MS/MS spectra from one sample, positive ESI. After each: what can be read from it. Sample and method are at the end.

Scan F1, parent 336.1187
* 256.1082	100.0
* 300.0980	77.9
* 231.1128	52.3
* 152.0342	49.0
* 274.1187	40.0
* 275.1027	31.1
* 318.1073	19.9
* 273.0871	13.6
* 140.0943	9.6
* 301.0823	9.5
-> Ion formula probably C15H18N3O6+. Confidence 0.65. Retention 366 s.
Ranked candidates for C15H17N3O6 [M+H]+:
  CC1=C(O)C(=O)C2=C(COC(N)=O)C3(O)C4C(CN3C2=C1O)N4C, p=14%
  COC1=C(C)C(O)=C2C(=C(COC(N)=O)C3(O)C4NC4CN23)C1=O, p=4%
  not listed, p=82%
Assigned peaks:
  m/z 152.0342 C7H6NO3+
  m/z 231.1128 C13H15N2O2+
  m/z 256.1082 C14H14N3O2+
  m/z 273.0871 C14H13N2O4+
  m/z 274.1187 C14H16N3O3+
  m/z 275.1027 C14H15N2O4+
  m/z 300.0980 C15H14N3O4+
  m/z 301.0823 C15H13N2O5+
  m/z 318.1073 C15H16N3O5+

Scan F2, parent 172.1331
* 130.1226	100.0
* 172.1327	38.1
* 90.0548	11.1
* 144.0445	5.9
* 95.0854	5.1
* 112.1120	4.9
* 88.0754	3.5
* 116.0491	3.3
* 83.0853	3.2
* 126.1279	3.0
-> Ion C9H18NO2+, likely [M+H]+ of C9H17NO2; structure open. Confidence 0.87. Retention 369 s.
Assigned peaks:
  m/z 90.0548 C3H8NO2+
  m/z 95.0854 C7H11+
  m/z 112.1120 C7H14N+
  m/z 130.1226 C7H16NO+
  m/z 172.1327 precursor

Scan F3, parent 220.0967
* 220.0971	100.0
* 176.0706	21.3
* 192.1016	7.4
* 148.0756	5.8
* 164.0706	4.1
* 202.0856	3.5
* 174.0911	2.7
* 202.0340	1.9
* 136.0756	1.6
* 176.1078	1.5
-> Composition C12H14NO3+; not identified further. May be an in-source fragment. Confidence 1.00. Retention 370 s.
Assigned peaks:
  m/z 136.0756 C8H10NO+
  m/z 148.0756 C9H10NO+
  m/z 164.0706 C9H10NO2+
  m/z 174.0911 C11H12NO+
  m/z 176.0706 C10H10NO2+
  m/z 176.1078 C11H14NO+
  m/z 192.1016 C11H14NO2+
  m/z 202.0856 C12H12NO2+
  m/z 220.0971 precursor

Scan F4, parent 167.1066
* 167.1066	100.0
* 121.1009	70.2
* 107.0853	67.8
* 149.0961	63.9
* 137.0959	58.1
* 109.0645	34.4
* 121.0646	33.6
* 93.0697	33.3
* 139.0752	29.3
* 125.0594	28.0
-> Composition C10H15O2+; not identified further. Confidence 1.00. Retention 371 s.
Assigned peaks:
  m/z 93.0697 C7H9+
  m/z 107.0853 C8H11+
  m/z 109.0645 C7H9O+
  m/z 121.0646 C8H9O+
  m/z 121.1009 C9H13+
  m/z 125.0594 C7H9O2+
  m/z 137.0959 C9H13O+
  m/z 139.0752 C8H11O2+
  m/z 149.0961 C10H13O+
  m/z 167.1066 precursor

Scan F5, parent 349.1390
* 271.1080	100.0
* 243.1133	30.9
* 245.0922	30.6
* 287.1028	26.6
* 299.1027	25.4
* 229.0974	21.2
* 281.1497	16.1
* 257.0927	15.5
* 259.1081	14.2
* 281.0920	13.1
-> Ion C17H21N2O6+, likely [M+H]+ of C17H20N2O6; structure open. Confidence 0.96. Retention 381 s.
Assigned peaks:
  m/z 229.0974 C13H13N2O2+
  m/z 243.1133 C14H15N2O2+
  m/z 245.0922 C13H13N2O3+
  m/z 257.0927 C14H13N2O3+
  m/z 259.1081 C14H15N2O3+
  m/z 271.1080 C15H15N2O3+
  m/z 281.0920 C16H13N2O3+
  m/z 287.1028 C15H15N2O4+
  m/z 299.1027 C16H15N2O4+

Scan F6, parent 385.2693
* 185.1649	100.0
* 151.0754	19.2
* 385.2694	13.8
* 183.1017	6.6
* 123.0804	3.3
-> Formula C20H36N2O5 ([M+H]+), rings plus double bonds: 4. No structure assigned. Retention 428 s.
Assigned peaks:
  m/z 151.0754 C9H11O2+
  m/z 183.1017 C10H15O3+
  m/z 185.1649 C10H21N2O+
  m/z 385.2694 precursor

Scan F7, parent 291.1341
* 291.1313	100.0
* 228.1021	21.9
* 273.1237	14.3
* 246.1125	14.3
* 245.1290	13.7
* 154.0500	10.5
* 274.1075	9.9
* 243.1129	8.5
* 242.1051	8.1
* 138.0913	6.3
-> No confident match or formula. Retention 434 s.

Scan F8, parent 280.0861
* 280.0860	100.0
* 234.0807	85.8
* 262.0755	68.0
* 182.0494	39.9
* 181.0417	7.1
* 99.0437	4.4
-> Ion C11H14N5O2S+, likely [M+H]+ of C11H13N5O2S; structure open. Class: Imidazopyrimidines. Confidence 0.99. Retention 443 s.
Ranked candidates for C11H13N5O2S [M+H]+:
  CSc1nc(NCC=C(C)C(=O)O)c2[nH]cnc2n1 (in silico), p=22%
  not listed, p=78%
Assigned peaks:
  m/z 99.0437 C5H7O2+
  m/z 182.0494 C6H8N5S+
  m/z 234.0807 C10H12N5S+
  m/z 262.0755 C11H12N5OS+
  m/z 280.0860 precursor

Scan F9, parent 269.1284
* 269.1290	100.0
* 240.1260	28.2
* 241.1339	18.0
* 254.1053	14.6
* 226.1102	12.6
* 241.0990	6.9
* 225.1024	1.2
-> Ion C16H17N2O2+, likely [M+H]+ of C16H16N2O2; structure open. Confidence 0.84. Retention 448 s.
Assigned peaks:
  m/z 225.1024 C14H13N2O+
  m/z 226.1102 C14H14N2O+•
  m/z 240.1260 C15H16N2O+•
  m/z 241.1339 C15H17N2O+
  m/z 254.1053 C15H14N2O2+•
  m/z 269.1290 precursor

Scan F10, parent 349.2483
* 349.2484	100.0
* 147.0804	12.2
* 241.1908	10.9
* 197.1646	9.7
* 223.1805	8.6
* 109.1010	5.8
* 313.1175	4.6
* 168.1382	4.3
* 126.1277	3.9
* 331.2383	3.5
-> Ion C20H33N2O3+, likely [M+H]+ of C20H32N2O3; structure open. Confidence 0.99. Retention 453 s.
Assigned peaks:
  m/z 109.1010 C8H13+
  m/z 126.1277 C8H16N+
  m/z 147.0804 C10H11O+
  m/z 168.1382 C10H18NO+
  m/z 197.1646 C11H21N2O+
  m/z 223.1805 C13H23N2O+
  m/z 241.1908 C13H25N2O2+
  m/z 331.2383 C20H31N2O2+
  m/z 349.2484 precursor

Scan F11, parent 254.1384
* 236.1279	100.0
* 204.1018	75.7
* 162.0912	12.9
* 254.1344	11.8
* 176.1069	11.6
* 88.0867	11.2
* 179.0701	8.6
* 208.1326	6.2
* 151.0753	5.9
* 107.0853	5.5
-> Ion C13H20NO4+, likely [M+H]+ of C13H19NO4; structure open. Confidence 0.93. Retention 456 s.
Assigned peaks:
  m/z 107.0853 C8H11+
  m/z 151.0753 C9H11O2+
  m/z 162.0912 C10H12NO+
  m/z 176.1069 C11H14NO+
  m/z 179.0701 C10H11O3+
  m/z 204.1018 C12H14NO2+
  m/z 208.1326 C12H18NO2+
  m/z 236.1279 C13H18NO3+

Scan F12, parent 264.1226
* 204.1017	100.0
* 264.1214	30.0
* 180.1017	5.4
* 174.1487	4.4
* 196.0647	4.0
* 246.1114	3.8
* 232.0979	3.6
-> Composition C14H18NO4+; not identified further. Confidence 1.00. Retention 468 s.
Assigned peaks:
  m/z 180.1017 C10H14NO2+
  m/z 204.1017 C12H14NO2+
  m/z 264.1214 precursor

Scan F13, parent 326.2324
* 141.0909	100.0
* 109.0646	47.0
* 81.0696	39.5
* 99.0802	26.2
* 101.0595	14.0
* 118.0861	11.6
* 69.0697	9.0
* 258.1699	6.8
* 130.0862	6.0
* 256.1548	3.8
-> Composition C18H32NO4+; not identified further. Confidence 0.99. Retention 473 s.
Assigned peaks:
  m/z 69.0697 C5H9+
  m/z 81.0696 C6H9+
  m/z 99.0802 C6H11O+
  m/z 101.0595 C5H9O2+
  m/z 109.0646 C7H9O+
  m/z 118.0861 C5H12NO2+
  m/z 130.0862 C6H12NO2+
  m/z 141.0909 C8H13O2+
  m/z 258.1699 C13H24NO4+

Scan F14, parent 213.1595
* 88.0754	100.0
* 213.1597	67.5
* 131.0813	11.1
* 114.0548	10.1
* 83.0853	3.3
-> Ion C11H21N2O2+, likely [M+H]+ of C11H20N2O2; structure open. Class: Oxazinanes. Confidence 0.96. Retention 477 s.
Ranked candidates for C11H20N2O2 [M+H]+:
  N-cyclohexylmorpholine-4-carboxamide, O=C(NC1CCCCC1)N1CCOCC1, p=43%
  not listed, p=57%
Assigned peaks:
  m/z 88.0754 C4H10NO+
  m/z 114.0548 C5H8NO2+
  m/z 131.0813 C5H11N2O2+
  m/z 213.1597 precursor

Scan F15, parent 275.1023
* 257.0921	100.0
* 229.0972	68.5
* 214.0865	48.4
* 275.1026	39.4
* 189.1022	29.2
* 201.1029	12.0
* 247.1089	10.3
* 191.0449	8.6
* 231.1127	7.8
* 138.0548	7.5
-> Ion C14H15N2O4+, likely [M+H]+ of C14H14N2O4; structure open. Confidence 0.75. Retention 486 s.
Assigned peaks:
  m/z 138.0548 C7H8NO2+
  m/z 189.1022 C11H13N2O+
  m/z 191.0449 C9H7N2O3+
  m/z 201.1029 C12H13N2O+
  m/z 214.0865 C13H12NO2+
  m/z 229.0972 C13H13N2O2+
  m/z 231.1127 C13H15N2O2+
  m/z 257.0921 C14H13N2O3+
  m/z 275.1026 precursor

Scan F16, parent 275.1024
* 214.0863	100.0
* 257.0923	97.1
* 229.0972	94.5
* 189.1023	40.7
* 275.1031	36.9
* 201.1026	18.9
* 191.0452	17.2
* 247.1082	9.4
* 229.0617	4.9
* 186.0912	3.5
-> Ion C14H15N2O4+, likely [M+H]+ of C14H14N2O4; structure open. Confidence 0.77. Retention 518 s.
Assigned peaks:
  m/z 189.1023 C11H13N2O+
  m/z 191.0452 C9H7N2O3+
  m/z 201.1026 C12H13N2O+
  m/z 214.0863 C13H12NO2+
  m/z 229.0972 C13H13N2O2+
  m/z 247.1082 C13H15N2O3+
  m/z 257.0923 C14H13N2O3+
  m/z 275.1031 precursor

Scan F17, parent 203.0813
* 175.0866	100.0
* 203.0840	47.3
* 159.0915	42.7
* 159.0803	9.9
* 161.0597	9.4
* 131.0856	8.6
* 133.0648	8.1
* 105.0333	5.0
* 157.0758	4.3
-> Composition C11H11N2O2+; not identified further. Confidence 1.00. Retention 523 s.
Assigned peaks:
  m/z 105.0333 C7H5O+
  m/z 131.0856 C10H11+
  m/z 133.0648 C9H9O+
  m/z 157.0758 C10H9N2+
  m/z 159.0915 C10H11N2+
  m/z 161.0597 C10H9O2+
  m/z 175.0866 C10H11N2O+

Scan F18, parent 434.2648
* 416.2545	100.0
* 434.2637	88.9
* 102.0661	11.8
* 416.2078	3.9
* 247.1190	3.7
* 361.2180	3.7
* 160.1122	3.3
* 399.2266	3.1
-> Composition C23H36N3O5+; not identified further. Confidence 0.95. Retention 558 s.
Assigned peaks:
  m/z 102.0661 C3H8N3O+
  m/z 416.2545 C23H34N3O4+
  m/z 434.2637 precursor

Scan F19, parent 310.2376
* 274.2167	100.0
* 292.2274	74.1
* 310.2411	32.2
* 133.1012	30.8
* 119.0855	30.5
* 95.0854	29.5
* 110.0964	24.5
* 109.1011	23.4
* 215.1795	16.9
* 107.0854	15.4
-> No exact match. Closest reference: FA 18:2;O3 ([M+H-H2O]+ 311.2217), shifted by -0.9840 (+HN -O). That gives C18H32NO3+. Most simply O replaced by NH (such as acid to amide), position undetermined. The link is tentative. Retention 559 s.
Assigned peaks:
  m/z 95.0854 C7H11+
  m/z 107.0854 C8H11+
  m/z 109.1011 C8H13+
  m/z 110.0964 C7H12N+
  m/z 119.0855 C9H11+
  m/z 133.1012 C10H13+
  m/z 274.2167 C18H28NO+
  m/z 292.2274 C18H30NO2+
  m/z 310.2411 precursor

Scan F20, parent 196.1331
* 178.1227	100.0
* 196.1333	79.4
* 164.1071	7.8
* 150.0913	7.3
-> Composition C11H18NO2+; not identified further. Confidence 1.00. Retention 560 s.
Assigned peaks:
  m/z 150.0913 C9H12NO+
  m/z 164.1071 C10H14NO+
  m/z 178.1227 C11H16NO+
  m/z 196.1333 precursor

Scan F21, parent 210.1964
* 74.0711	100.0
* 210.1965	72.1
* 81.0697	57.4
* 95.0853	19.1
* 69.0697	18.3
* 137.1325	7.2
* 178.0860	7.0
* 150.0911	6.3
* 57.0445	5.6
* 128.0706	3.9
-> Ion C12H24N3+, likely [M+H]+ of C12H23N3; structure open. Confidence 0.98. Retention 565 s.
Ranked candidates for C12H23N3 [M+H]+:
  CC(C)=CCCC(C)=CCN(C)C(=N)N (in silico), p=21%
  not listed, p=79%
Assigned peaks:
  m/z 57.0445 C2H5N2+
  m/z 69.0697 C5H9+
  m/z 81.0697 C6H9+
  m/z 95.0853 C7H11+
  m/z 137.1325 C10H17+
  m/z 210.1965 precursor

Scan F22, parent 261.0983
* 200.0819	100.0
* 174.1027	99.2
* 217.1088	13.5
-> Ion C12H13N4O3+, likely [M+H]+ of C12H12N4O3; structure open. Confidence 0.77. Retention 567 s.
Assigned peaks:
  m/z 174.1027 C10H12N3+
  m/z 200.0819 C11H10N3O+
  m/z 217.1088 C11H13N4O+

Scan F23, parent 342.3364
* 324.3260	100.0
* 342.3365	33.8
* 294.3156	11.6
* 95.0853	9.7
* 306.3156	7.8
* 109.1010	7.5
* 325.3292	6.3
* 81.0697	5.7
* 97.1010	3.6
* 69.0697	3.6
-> Composition C21H44NO2+; not identified further. Confidence 1.00. Retention 575 s.
Assigned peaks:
  m/z 81.0697 C6H9+
  m/z 95.0853 C7H11+
  m/z 109.1010 C8H13+
  m/z 294.3156 C20H40N+
  m/z 306.3156 C21H40N+
  m/z 324.3260 C21H42NO+
  m/z 342.3365 precursor

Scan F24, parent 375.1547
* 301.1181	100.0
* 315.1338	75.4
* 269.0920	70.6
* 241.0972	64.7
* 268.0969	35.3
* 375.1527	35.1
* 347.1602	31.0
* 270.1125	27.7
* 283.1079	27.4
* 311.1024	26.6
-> Ion C19H23N2O6+, likely [M+H]+ of C19H22N2O6; structure open. Confidence 0.92. Retention 583 s.
Assigned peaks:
  m/z 241.0972 C14H13N2O2+
  m/z 268.0969 C16H14NO3+
  m/z 269.0920 C15H13N2O3+
  m/z 270.1125 C16H16NO3+
  m/z 283.1079 C16H15N2O3+
  m/z 301.1181 C16H17N2O4+
  m/z 311.1024 C17H15N2O4+
  m/z 315.1338 C17H19N2O4+
  m/z 347.1602 C18H23N2O5+
  m/z 375.1527 precursor

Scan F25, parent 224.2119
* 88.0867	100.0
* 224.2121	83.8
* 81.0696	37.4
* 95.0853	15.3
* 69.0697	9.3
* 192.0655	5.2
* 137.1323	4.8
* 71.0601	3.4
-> Ion C13H26N3+, likely [M+H]+ of C13H25N3; structure open. Confidence 0.93. Retention 586 s.
Assigned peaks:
  m/z 69.0697 C5H9+
  m/z 81.0696 C6H9+
  m/z 88.0867 C3H10N3+
  m/z 95.0853 C7H11+
  m/z 137.1323 C10H17+
  m/z 224.2121 precursor

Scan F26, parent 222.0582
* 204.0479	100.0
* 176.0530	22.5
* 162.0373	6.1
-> Ion C11H12NO2S+, likely [M+H]+ of C11H11NO2S; structure open. Confidence 0.98. Retention 630 s.
Ranked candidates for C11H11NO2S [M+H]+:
  4-(1,3-benzothiazol-2-yl)butanoic acid, O=C(O)CCCc1nc2ccccc2s1, p=25%
  not listed, p=75%
Assigned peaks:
  m/z 162.0373 C9H8NS+
  m/z 176.0530 C10H10NS+
  m/z 204.0479 C11H10NOS+

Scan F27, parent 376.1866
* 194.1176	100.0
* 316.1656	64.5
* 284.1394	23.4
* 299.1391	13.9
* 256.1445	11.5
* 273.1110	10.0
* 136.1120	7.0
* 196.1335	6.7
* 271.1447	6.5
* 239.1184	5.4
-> Composition C19H26N3O5+; not identified further. Confidence 0.92. Retention 633 s.
Assigned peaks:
  m/z 136.1120 C9H14N+
  m/z 194.1176 C11H16NO2+
  m/z 196.1335 C11H18NO2+
  m/z 239.1184 C15H15N2O+
  m/z 256.1445 C15H18N3O+
  m/z 271.1447 C16H19N2O2+
  m/z 273.1110 C16H17O4+
  m/z 284.1394 C16H18N3O2+
  m/z 299.1391 C17H19N2O3+
  m/z 316.1656 C17H22N3O3+

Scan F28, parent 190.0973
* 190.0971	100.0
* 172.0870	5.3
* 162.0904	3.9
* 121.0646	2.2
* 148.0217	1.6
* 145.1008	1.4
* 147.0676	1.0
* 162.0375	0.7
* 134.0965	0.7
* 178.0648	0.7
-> Composition C10H12N3O+; not identified further. Confidence 1.00. Retention 649 s.
Assigned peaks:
  m/z 121.0646 C8H9O+
  m/z 134.0965 C9H12N+
  m/z 147.0676 C9H9NO+•
  m/z 172.0870 C10H10N3+
  m/z 190.0971 precursor

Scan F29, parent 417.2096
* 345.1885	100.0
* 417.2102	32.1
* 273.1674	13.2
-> Ion C18H34NaO9+, likely [M+Na]+ of C18H34O9; structure open. Confidence 0.95. Retention 653 s.
Ranked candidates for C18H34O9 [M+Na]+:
  O=C(O)CCOCCCOCCCOCCCOCCCOCCC(=O)O (in silico), p=15%
  C=CCOCCOCCOCCOCCOCCOCCOCCC(=O)O, p=8%
  not listed, p=77%
Assigned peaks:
  m/z 273.1674 C12H26NaO5+
  m/z 345.1885 C15H30NaO7+
  m/z 417.2102 precursor

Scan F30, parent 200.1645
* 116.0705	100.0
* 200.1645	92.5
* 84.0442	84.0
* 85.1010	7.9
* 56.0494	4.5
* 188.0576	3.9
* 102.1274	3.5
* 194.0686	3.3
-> Ion C11H22NO2+, likely [M+H]+ of C11H21NO2; structure open. Confidence 0.71. Retention 675 s.
Assigned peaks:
  m/z 56.0494 C3H6N+
  m/z 84.0442 C4H6NO+
  m/z 85.1010 C6H13+
  m/z 116.0705 C5H10NO2+
  m/z 200.1645 precursor

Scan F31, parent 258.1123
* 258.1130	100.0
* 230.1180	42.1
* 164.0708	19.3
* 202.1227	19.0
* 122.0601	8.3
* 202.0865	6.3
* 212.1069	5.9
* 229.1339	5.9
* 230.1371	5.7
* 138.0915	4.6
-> Composition C15H16NO3+; not identified further. Confidence 0.99. Retention 679 s.
Assigned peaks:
  m/z 122.0601 C7H8NO+
  m/z 138.0915 C8H12NO+
  m/z 164.0708 C9H10NO2+
  m/z 202.0865 C12H12NO2+
  m/z 202.1227 C13H16NO+
  m/z 212.1069 C14H14NO+
  m/z 230.1180 C14H16NO2+
  m/z 258.1130 precursor

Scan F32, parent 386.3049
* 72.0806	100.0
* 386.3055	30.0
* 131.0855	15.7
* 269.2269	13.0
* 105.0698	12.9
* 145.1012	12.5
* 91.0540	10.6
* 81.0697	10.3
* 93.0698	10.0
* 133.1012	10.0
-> Composition C25H40NO2+; not identified further. Confidence 0.96. Retention 715 s.
Assigned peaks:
  m/z 72.0806 C4H10N+
  m/z 81.0697 C6H9+
  m/z 91.0540 C7H7+
  m/z 93.0698 C7H9+
  m/z 105.0698 C8H9+
  m/z 131.0855 C10H11+
  m/z 133.1012 C10H13+
  m/z 145.1012 C11H13+
  m/z 269.2269 C20H29+
  m/z 386.3055 precursor

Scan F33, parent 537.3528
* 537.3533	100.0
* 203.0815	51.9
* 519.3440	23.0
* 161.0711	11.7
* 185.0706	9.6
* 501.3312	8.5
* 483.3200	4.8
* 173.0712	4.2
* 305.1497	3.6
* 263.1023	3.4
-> Ion C29H49N2O7+, likely [M+H]+ of C29H48N2O7; structure open. Confidence 0.95. Retention 715 s.
Assigned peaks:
  m/z 161.0711 C9H9N2O+
  m/z 173.0712 C10H9N2O+
  m/z 185.0706 C11H9N2O+
  m/z 203.0815 C11H11N2O2+
  m/z 263.1023 C13H15N2O4+
  m/z 305.1497 C16H21N2O4+
  m/z 483.3200 C29H43N2O4+
  m/z 501.3312 C29H45N2O5+
  m/z 519.3440 C29H47N2O6+
  m/z 537.3533 precursor

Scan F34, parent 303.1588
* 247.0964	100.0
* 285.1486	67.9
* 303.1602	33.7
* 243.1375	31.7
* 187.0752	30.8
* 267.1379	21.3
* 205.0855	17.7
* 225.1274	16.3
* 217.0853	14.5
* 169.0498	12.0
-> Composition C18H23O4+; not identified further. Confidence 1.00. Retention 719 s.
Assigned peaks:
  m/z 169.0498 C8H9O4+
  m/z 187.0752 C12H11O2+
  m/z 205.0855 C12H13O3+
  m/z 217.0853 C13H13O3+
  m/z 225.1274 C16H17O+
  m/z 243.1375 C16H19O2+
  m/z 247.0964 C14H15O4+
  m/z 267.1379 C18H19O2+
  m/z 285.1486 C18H21O3+
  m/z 303.1602 precursor

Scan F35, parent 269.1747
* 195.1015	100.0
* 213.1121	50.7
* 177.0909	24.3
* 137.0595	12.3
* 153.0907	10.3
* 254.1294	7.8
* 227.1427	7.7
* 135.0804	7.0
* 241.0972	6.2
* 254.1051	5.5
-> Ion C15H25O4+, likely [M+H]+ of C15H24O4; structure open. Confidence 0.91. Retention 722 s.
Assigned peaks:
  m/z 135.0804 C9H11O+
  m/z 137.0595 C8H9O2+
  m/z 153.0907 C9H13O2+
  m/z 195.1015 C11H15O3+
  m/z 213.1121 C11H17O4+

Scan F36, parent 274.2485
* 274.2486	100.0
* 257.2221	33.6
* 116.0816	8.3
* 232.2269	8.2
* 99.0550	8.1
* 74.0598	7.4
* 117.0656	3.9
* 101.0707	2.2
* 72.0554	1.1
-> Ion C14H32N3O2+, likely [M+H]+ of C14H31N3O2; structure open. Confidence 1.00. Retention 728 s.
Ranked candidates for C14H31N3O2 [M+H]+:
  2-(3-decoxy-2-hydroxypropyl)guanidine, CCCCCCCCCCOCC(O)CN=C(N)N, p=48%
  not listed, p=52%
Assigned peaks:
  m/z 74.0598 C3H8NO+
  m/z 99.0550 C4H7N2O+
  m/z 101.0707 C4H9N2O+
  m/z 116.0816 C4H10N3O+
  m/z 117.0656 C4H9N2O2+
  m/z 232.2269 C13H30NO2+
  m/z 257.2221 C14H29N2O2+
  m/z 274.2486 precursor

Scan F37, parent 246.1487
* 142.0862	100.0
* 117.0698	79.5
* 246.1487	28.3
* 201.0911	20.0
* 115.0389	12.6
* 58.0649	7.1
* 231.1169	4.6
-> Composition C15H20NO2+; not identified further. Confidence 0.99. Retention 736 s.
Assigned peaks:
  m/z 58.0649 C3H8N+
  m/z 117.0698 C9H9+
  m/z 142.0862 C7H12NO2+
  m/z 201.0911 C13H13O2+
  m/z 246.1487 precursor

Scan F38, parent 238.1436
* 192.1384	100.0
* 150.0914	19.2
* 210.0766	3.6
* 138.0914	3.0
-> Ion C13H20NO3+, likely [M+H]+ of C13H19NO3; structure open. Confidence 0.91. Retention 762 s.
Assigned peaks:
  m/z 150.0914 C9H12NO+
  m/z 192.1384 C12H18NO+

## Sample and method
Source given for the study: environmental samples
Instrument: Q Exactive
Preparation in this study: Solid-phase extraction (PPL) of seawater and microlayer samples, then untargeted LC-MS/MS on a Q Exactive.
Sample metadata: setting: seaspray mesocosm; extract: solid-phase extraction (PPL); material: total organic matter
Dataset: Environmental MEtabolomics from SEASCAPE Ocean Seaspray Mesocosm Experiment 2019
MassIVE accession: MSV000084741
